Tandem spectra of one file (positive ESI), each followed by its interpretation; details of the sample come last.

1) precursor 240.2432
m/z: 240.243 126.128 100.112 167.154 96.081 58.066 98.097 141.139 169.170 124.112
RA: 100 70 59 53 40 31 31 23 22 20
assignment: [precursor] [C8H16N+] [C6H14N+] [C10H19N2+ (loss of C4H11N)] [C6H10N+] [C3H8N+] [C6H12N+] [C8H17N2+ (loss of C6H13N)] [C10H21N2+ (loss of C4H9N)] [C8H14N+]
Composition C14H30N3+; not identified further. Confidence 0.93. RT = 217 s CE 40.

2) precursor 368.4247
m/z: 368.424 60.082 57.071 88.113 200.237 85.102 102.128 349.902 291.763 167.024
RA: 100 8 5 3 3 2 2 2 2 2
assignment: [precursor] - [C4H9+] - [C13H30N+] [C6H13+] - - - -
Composition C25H54N+; not identified further. Confidence 0.97. RT = 218 s CE 40.

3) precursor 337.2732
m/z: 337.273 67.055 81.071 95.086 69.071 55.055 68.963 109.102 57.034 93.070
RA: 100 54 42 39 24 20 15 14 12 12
assignment: [precursor] [C5H7+] [C6H9+] [C7H11+] [C5H9+] [C4H7+] - [C8H13+] [C3H5O+] [C7H9+]
Composition C21H37O3+; not identified further. Confidence 1.00. RT = 230 s CE 40.

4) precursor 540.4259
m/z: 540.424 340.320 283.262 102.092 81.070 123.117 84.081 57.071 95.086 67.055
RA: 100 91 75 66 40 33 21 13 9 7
assignment: [precursor] [C21H42NO2+] - [C5H12NO+] [C6H9+] [C9H15+] [C5H10N+] [C4H9+] [C7H11+] [C5H7+]
Likely formula C31H57NO6 ([M+H]+, ion C31H58NO6+). Confidence 0.95. RT = 215 s CE 40.
Chance of each structure for C31H57NO6 [M+H]+: CCCCCCCCCCCCCCCC(=O)OCCN1C(C)(C)CC(OC(=O)CCC(=O)O)CC1(C)C (in silico) (0.23); other (0.77)

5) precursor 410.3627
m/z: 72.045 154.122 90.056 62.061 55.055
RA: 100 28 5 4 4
assignment: [C3H6NO+] [C9H16NO+] [C3H8NO2+] [C2H8NO+] [C4H7+]
Likely formula C25H47NO3 ([M+H]+, ion C25H48NO3+). Confidence 0.72. RT = 213 s CE 40.

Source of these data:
Species: Mus musculus
Mass spectrometer: Thermo Q Exactive Plus Orbitrap
Method: positive ion mode, reversed phase C18
Treatment: transverse aortic constriction
Time: 3 days post-surgery
Material: heart
Genotype: Fgf21 floxed control (wild type)
Sample metadata: surgery: TAC
Dataset: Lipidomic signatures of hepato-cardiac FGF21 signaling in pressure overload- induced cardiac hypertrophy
